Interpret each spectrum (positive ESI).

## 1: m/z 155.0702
70.0812;13, 72.9369;28, 81.0697;41 C6H9+ (loss of C2H2O3), 85.0646;27 C5H9O+ (loss of C3H2O2), 95.0489;48 C6H7O+ (loss of C2H4O2), 95.0854;9, 109.0644;49 C7H9O+ (loss of CH2O2), 113.9635;31, 127.0751;100 C7H11O2+ (loss of CO), 155.0702;28 C8H11O3+ precursor
Annotation: Ion formula C8H11O3+; adduct and structure open. (p = 1.00).

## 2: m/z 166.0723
67.0293;4 C3H3N2+ (loss of C3H5N3O), 69.0449;4 C3H5N2+ (loss of C3H3N3O), 69.9725;2, 79.0293;3 C4H3N2+ (loss of C2H5N3O), 107.0239;2 C5H3N2O+ (loss of CH5N3), 124.0508;6 C5H6N3O+ (loss of CH2N2), 142.0613;3, 142.9669;3, 149.0458;13 C6H5N4O+ (loss of NH3), 166.0724;100 C6H8N5O+ precursor
Annotation: [M+H]+ of C6H7N5O. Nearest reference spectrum 7-MeG, Cn1cnc2[nH]c(=N)nc(O)c21; the fit is partial, so an isomer is as likely. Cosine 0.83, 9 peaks.

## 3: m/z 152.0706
56.0497;13 C3H6N+ (loss of C5H4O2), 63.0066;6, 73.0285;7 C3H5O2+ (loss of C5H5N), 80.0495;23 C5H6N+ (loss of C3H4O2), 89.9398;2, 102.0549;4 C4H8NO2+ (loss of C4H2), 106.0486;13, 107.9597;7, 135.0273;8, 152.0707;100 C8H10NO2+ precursor
Annotation: Ion formula C8H10NO2+; adduct and structure open. (p = 0.99).

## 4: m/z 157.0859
53.9392;13, 57.0337;20 C3H5O+ (loss of C5H8O2), 79.0542;31 C6H7+ (loss of C2H6O3), 93.0698;100 C7H9+ (loss of CH2O2 + H2O), 97.0647;94 C6H9O+ (loss of C2H4O2), 111.0803;73 C7H11O+ (loss of CH2O2), 121.0644;19 C8H9O+ (loss of 2 H2O), 125.0021;14, 139.0753;58 C8H11O2+ (loss of H2O), 140.1064;15
Annotation: Likely formula C8H12O3 ([M+H]+, ion C8H13O3+). (p = 0.95).
Candidates for C8H12O3 [M+H]+, with the chance of each: 5-(3-oxobutyl)oxolan-2-one, CC(=O)CCC1CCC(=O)O1 (0.16); 6-(2-oxopropyl)oxan-2-one, CC(=O)CC1CCCC(=O)O1 (0.06); other (0.78)

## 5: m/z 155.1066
67.0544;53 C5H7+ (loss of C4H8O2), 71.0493;30 C4H7O+ (loss of C5H8O), 71.0857;56 C5H11+ (loss of C4H4O2), 72.9372;75, 85.0285;36 C4H5O2+ (loss of C5H10), 95.0856;100 C7H11+ (loss of C2H4O2), 99.0804;27 C6H11O+ (loss of C3H4O), 109.1012;48 C8H13+ (loss of CH2O2), 113.9637;80, 131.9743;37
Annotation: Ion formula C9H15O2+; adduct and structure open. (p = 1.00).
Candidates, with the chance of each: 5-pentyl-3H-furan-2-one, CCCCCC1=CCC(=O)O1 as [M+H]+ (0.10); 4-oxononanoic acid, CCCCCC(=O)CCC(=O)O as [M+H-H2O]+ (0.06); other (0.84)

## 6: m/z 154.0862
70.0956;17, 71.9293;11, 72.9370;14, 96.0442;27 C5H6NO+ (loss of C3H6O), 109.0646;12 C7H9O+ (loss of CH3NO), 109.9584;12, 113.9635;12, 126.0912;100 C7H12NO+ (loss of CO), 148.9767;12, 154.0859;11 C8H12NO2+ precursor
Annotation: Ion formula C8H12NO2+; adduct and structure open. (p = 0.99).

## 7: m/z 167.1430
55.0545;31 C4H7+ (loss of C7H12O), 67.0544;41 C5H7+ (loss of C6H12O), 69.0699;81 C5H9+ (loss of C6H10O), 81.0699;50 C6H9+ (loss of C5H10O), 83.0854;70 C6H11+ (loss of C5H8O), 93.0699;47 C7H9+ (loss of C4H10O), 95.0857;29 C7H11+ (loss of C4H8O), 107.0855;62 C8H11+ (loss of C3H8O), 149.1323;89 C11H17+ (loss of H2O), 167.1428;100 C11H19O+ precursor
Annotation: Level 3: related to the [M+H-2H2O]+ ion of 12-Hydroxy lauric acid, O=C(O)CCCCCCCCCCCO, with -CH2 (-14.0157 Da). 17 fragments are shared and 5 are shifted. Ion formula C11H19O+. The link is tentative.

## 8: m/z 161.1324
67.0544;8 C5H7+ (loss of C7H10), 81.0700;22 C6H9+ (loss of C6H8), 91.0544;21 C7H7+ (loss of C5H10), 93.0699;12 C7H9+ (loss of C5H8), 105.0700;55 C8H9+ (loss of C4H8), 111.9682;12, 119.0857;52 C9H11+ (loss of C3H6), 129.9790;7, 133.1013;33 C10H13+ (loss of C2H4), 161.1326;100 C12H17+ precursor
Annotation: Ion formula C12H17+; adduct and structure open. (p = 0.99).

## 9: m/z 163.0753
80.9451;57, 91.0543;86 C7H7+ (loss of C3H4O2), 92.0257;48 C6H4O+•, 95.0492;74 C6H7O+ (loss of C4H4O), 105.0448;44, 115.0543;74 C9H7+ (loss of CH4O2), 116.9662;48, 117.0700;86 C9H9+ (loss of CH2O2), 139.9824;69, 145.0650;100 C10H9O+ (loss of H2O)
Annotation: Ion formula C10H11O2+; adduct and structure open. (p = 1.00).

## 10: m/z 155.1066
67.0543;10 C5H7+ (loss of C4H8O2), 71.0491;17 C4H7O+ (loss of C5H8O), 81.0696;7 C6H9+ (loss of C3H6O2), 85.0645;6 C5H9O+ (loss of C4H6O), 93.0698;100 C7H9+ (loss of C2H6O2), 95.0855;28 C7H11+ (loss of C2H4O2), 97.0647;21 C6H9O+ (loss of C3H6O), 109.1011;41 C8H13+ (loss of CH2O2), 137.0962;18 C9H13O+ (loss of H2O), 155.1062;18 C9H15O2+ precursor
Annotation: Ion formula C9H15O2+; adduct and structure open. (p = 0.99).

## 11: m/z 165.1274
81.0701;39 C6H9+ (loss of C5H8O), 91.0544;42 C7H7+ (loss of C4H10O), 93.0700;40 C7H9+ (loss of C4H8O), 105.0699;44 C8H9+ (loss of C3H8O), 107.0491;30 C7H7O+ (loss of C4H10), 119.0856;49 C9H11+ (loss of C2H6O), 121.1013;37 C9H13+ (loss of C2H4O), 142.9671;32, 147.1170;58 C11H15+ (loss of H2O), 165.1275;100 C11H17O+ precursor
Annotation: Ion formula C11H17O+; adduct and structure open. Class: Organooxygen compounds. (p = 1.00).

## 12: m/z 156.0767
83.0602;2, 95.0602;6 C5H7N2+ (loss of CH3NO2), 110.0711;100 C5H8N3+ histidine immonium, 156.0765;22 C6H10N3O2+ precursor
Annotation: C6H9N3O2, seen as [M+H]+; assigned to histidine, NC(Cc1c[nH]cn1)C(=O)O. (p = 0.91).
Candidates for C6H9N3O2 [M+H]+, with the chance of each: histidine, NC(Cc1c[nH]cn1)C(=O)O (0.91); other (0.09)

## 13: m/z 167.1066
69.0699;56 C5H9+ (loss of C5H6O2), 93.0697;97 C7H9+ (loss of C3H6O2), 107.0854;100 C8H11+ (loss of C2H4O2), 109.0646;71 C7H9O+ (loss of C3H6O), 116.9660;69, 121.1010;92 C9H13+ (loss of CH2O2), 123.0803;75 C8H11O+ (loss of C2H4O), 139.9819;68, 149.0960;47 C10H13O+ (loss of H2O), 167.1059;49 C10H15O2+ precursor
Annotation: Ion formula C10H15O2+; adduct and structure open. (p = 0.99).

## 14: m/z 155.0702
72.9373;63, 81.0700;30 C6H9+ (loss of C2H2O3), 85.0286;37 C4H5O2+ (loss of C4H6O), 109.0650;23 C7H9O+ (loss of CH2O2), 113.0599;73 C6H9O2+ (loss of C2H2O), 113.9639;72, 127.0755;28 C7H11O2+ (loss of CO), 131.9747;32, 137.0599;23 C8H9O2+ (loss of H2O), 155.0706;100 C8H11O3+ precursor
Annotation: Ion formula C8H11O3+; adduct and structure open. (p = 1.00).

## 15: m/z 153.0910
67.0544;17 C5H7+ (loss of C4H6O2), 70.9421;16, 79.0544;10 C6H7+ (loss of C3H6O2), 93.0701;32 C7H9+ (loss of C2H4O2), 95.0494;100 C6H7O+ (loss of C3H6O), 107.0858;23 C8H11+ (loss of CH2O2), 109.0649;8 C7H9O+ (loss of C2H4O), 111.9685;21, 135.0809;29 C9H11O+ (loss of H2O), 153.0915;18 C9H13O2+ precursor
Annotation: Ion formula C9H13O2+; adduct and structure open. (p = 1.00).

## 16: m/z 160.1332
55.0546;12 C4H7+ (loss of C4H11NO2), 55.9347;4, 59.0495;2, 60.0811;33 C3H10N+ (loss of C5H8O2), 70.0190;3, 83.0493;10 C5H7O+ (loss of C3H11NO), 101.0598;54 C5H9O2+ (loss of C3H9N), 113.9639;7, 131.9747;2, 160.1333;100 C8H18NO2+ precursor
Annotation: Ion formula C8H18NO2+; adduct and structure open. (p = 1.00).

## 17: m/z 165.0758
56.0499;2, 74.0238;14, 85.0286;31 C4H5O2+ (loss of C2H8O3), 102.0553;2, 103.0392;100 C4H7O3+ (loss of C2H6O2), 105.1104;30
Annotation: Likely formula C6H12O5 ([M+H]+, ion C6H13O5+). (p = 0.94).
Candidates for C6H12O5 [M+H]+, with the chance of each: Rhamnose, CC(O)C(O)C(O)C(O)C=O (0.12); 2-hydroxyethyl 3,4-dihydroxybutanoate, O=C(CC(O)CO)OCCO (in silico) (0.05); other (0.83)

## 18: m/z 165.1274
81.0701;47 C6H9+ (loss of C5H8O), 95.0857;37 C7H11+ (loss of C4H6O), 105.0701;39 C8H9+ (loss of C3H8O), 107.0494;29 C7H7O+ (loss of C4H10), 115.9642;33, 119.0857;35 C9H11+ (loss of C2H6O), 121.1012;41 C9H13+ (loss of C2H4O), 142.9672;62, 147.1171;64 C11H15+ (loss of H2O), 165.1278;100 C11H17O+ precursor
Annotation: Ion formula C11H17O+; adduct and structure open. (p = 1.00).

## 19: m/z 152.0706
96.0190;2, 106.0650;30 C7H8N+ (loss of CH2O2), 107.9598;3, 134.0598;100 C8H8NO+ (loss of H2O), 152.0703;18 C8H10NO2+ precursor
Annotation: Likely formula C8H9NO2 ([M+H]+, ion C8H10NO2+). (p = 0.98).
Candidates for C8H9NO2 [M+H]+, with the chance of each: N-Methylanthranilic Acid, CNc1ccccc1C(=O)O (0.34); 2-Amino-3-methylbenzoic acid, Cc1cccc(C(=O)O)c1N (0.04); other (0.62)

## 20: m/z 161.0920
60.0810;60 C3H10N+ (loss of C3H3NO3), 85.0284;29 C4H5O2+ (loss of C2H8N2O), 102.0914;27 C5H12NO+ (loss of CHNO2), 103.0390;100 C4H7O3+ (loss of C2H6N2)
Annotation: Ion formula C6H13N2O3+; adduct and structure open. (p = 1.00).

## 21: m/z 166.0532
56.0498;13 C3H6N+ (loss of C2H6O3S), 74.0237;100 C2H4NO2+ (loss of C3H8OS), 102.0550;15 C4H8NO2+ from *CCC(N)C(=O)O, 103.0393;7, 149.0268;14 C5H9O3S+ (loss of NH3), 166.0533;12 C5H12NO3S+ precursor
Annotation: Putatively Methionine sulfoxide (C5H11NO3S, [M+H]+): CS(=O)CCC(N)C(=O)O. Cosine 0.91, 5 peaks.

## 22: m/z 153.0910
67.0544;22 C5H7+ (loss of C4H6O2), 69.0701;20 C5H9+ (loss of C4H4O2), 79.0544;18 C6H7+ (loss of C3H6O2), 93.0700;42 C7H9+ (loss of C2H4O2), 95.0493;100 C6H7O+ (loss of C3H6O), 97.0650;13 C6H9O+ (loss of C3H4O), 107.0857;35 C8H11+ (loss of CH2O2), 111.0807;13 C7H11O+ (loss of C2H2O), 135.0805;35 C9H11O+ (loss of H2O), 153.0912;23 C9H13O2+ precursor
Annotation: Ion formula C9H13O2+; adduct and structure open. (p = 1.00).

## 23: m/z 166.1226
107.0854;3 C8H11+ (loss of C2H5NO), 109.0522;9 C6H7NO+•, 109.0647;2 C7H9O+ (loss of C3H7N), 114.9708;1, 115.9637;5, 120.0807;2 C8H10N+ (loss of C2H6O), 121.1010;4 C9H13+ (loss of CH3NO), 138.0995;3, 142.9668;6, 166.1225;100 C10H16NO+ precursor
Annotation: Ion formula C10H16NO+; adduct and structure open. (p = 1.00).

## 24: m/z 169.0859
71.0494;11 C4H7O+ (loss of C5H6O2), 81.0699;23 C6H9+ (loss of C3H4O3), 95.0856;10 C7H11+ (loss of C2H2O3), 99.0442;23 C5H7O2+ (loss of C4H6O), 109.0648;25 C7H9O+ (loss of C2H4O2), 123.0806;27 C8H11O+ (loss of CH2O2), 127.0754;100 C7H11O2+ (loss of C2H2O), 141.0912;27 C8H13O2+ (loss of CO), 151.0754;29 C9H11O2+ (loss of H2O), 169.0860;56 C9H13O3+ precursor
Annotation: Ion formula C9H13O3+; adduct and structure open. (p = 1.00).

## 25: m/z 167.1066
71.0493;17 C4H7O+ (loss of C6H8O), 79.0543;29 C6H7+ (loss of C4H8O2), 93.0700;37 C7H9+ (loss of C3H6O2), 107.0858;100 C8H11+ (loss of C2H4O2), 109.0650;12 C7H9O+ (loss of C3H6O), 116.9664;41, 121.1015;46 C9H13+ (loss of CH2O2), 139.9823;38, 149.0965;40 C10H13O+ (loss of H2O), 167.1073;36 C10H15O2+ precursor
Annotation: Ion formula C10H15O2+; adduct and structure open. (p = 1.00).

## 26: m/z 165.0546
77.0385;7 C6H5+ (loss of C3H4O3), 91.0541;24 C7H7+ (loss of C2H2O3), 95.0490;100 C6H7O+ (loss of C3H2O2), 96.0524;3, 103.0540;5 C8H7+ (loss of CH2O3), 105.0447;10, 119.0490;31 C8H7O+ (loss of CH2O2), 123.0438;49 C7H7O2+ (loss of C2H2O), 124.0474;2, 147.0437;3 C9H7O2+ (loss of H2O)
Annotation: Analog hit: Tropic acid | O=C(O)C(CO)c1ccccc1 | [M+H-H2O]+ | delta +15.9949 | +O. (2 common, 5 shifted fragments) That gives C9H9O3+. Suggests an extra oxygen (hydroxylated or oxidized form). The scaffold is a hypothesis. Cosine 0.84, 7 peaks.

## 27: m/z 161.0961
91.0541;17 C7H7+ (loss of C4H6O), 105.0335;18 C7H5O+ (loss of C4H8), 105.0699;58 C8H9+ (loss of C3H4O), 117.0696;8 C9H9+ (loss of C2H4O), 119.0856;21 C9H11+ (loss of C2H2O), 133.0648;96 C9H9O+ (loss of C2H4), 133.1013;15 C10H13+ (loss of CO), 137.9868;33, 143.0855;6 C11H11+ (loss of H2O), 161.0959;100 C11H13O+ precursor
Annotation: Ion formula C11H13O+; adduct and structure open. (p = 1.00).
Candidates for C11H14O2 [M+H-H2O]+, with the chance of each: 3-(4-ethylphenyl)propanoic Acid, CCc1ccc(CCC(=O)O)cc1 (0.07); Ethyl 3-phenylpropionate, CCOC(=O)CCc1ccccc1 (0.06); other (0.87)

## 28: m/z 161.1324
67.0543;15 C5H7+ (loss of C7H10), 79.0542;11 C6H7+ (loss of C6H10), 81.0700;24 C6H9+ (loss of C6H8), 91.0543;36 C7H7+ (loss of C5H10), 93.0699;28 C7H9+ (loss of C5H8), 95.0855;11 C7H11+ (loss of C5H6), 105.0699;68 C8H9+ (loss of C4H8), 119.0856;81 C9H11+ (loss of C3H6), 133.1012;48 C10H13+ (loss of C2H4), 161.1325;100 C12H17+ precursor
Annotation: Ion formula C12H17+; adduct and structure open. (p = 0.99).

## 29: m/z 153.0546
79.0544;11 C6H7+ (loss of C2H2O3), 93.0701;8, 97.0650;21 C6H9O+ (loss of C2O2), 107.0856;14, 109.1013;15, 111.0442;15 C6H7O2+ (loss of C2H2O), 125.0599;100 C7H9O2+ (loss of CO), 135.1172;8, 143.0703;9, 153.0550;22 C8H9O3+ precursor
Annotation: Ion formula C8H9O3+; adduct and structure open. (p = 1.00).

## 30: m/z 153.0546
79.0544;45 C6H7+ (loss of C2H2O3), 81.0700;19 C6H9+ (loss of C2O3), 93.0703;100, 95.0493;43 C6H7O+ (loss of C2H2O2), 107.0494;92 C7H7O+ (loss of CH2O2), 107.0857;87, 111.0441;19 C6H7O2+ (loss of C2H2O), 111.0805;34, 135.0806;95, 153.0550;18 C8H9O3+ precursor
Annotation: Ion formula C8H9O3+; adduct and structure open. (p = 1.00).
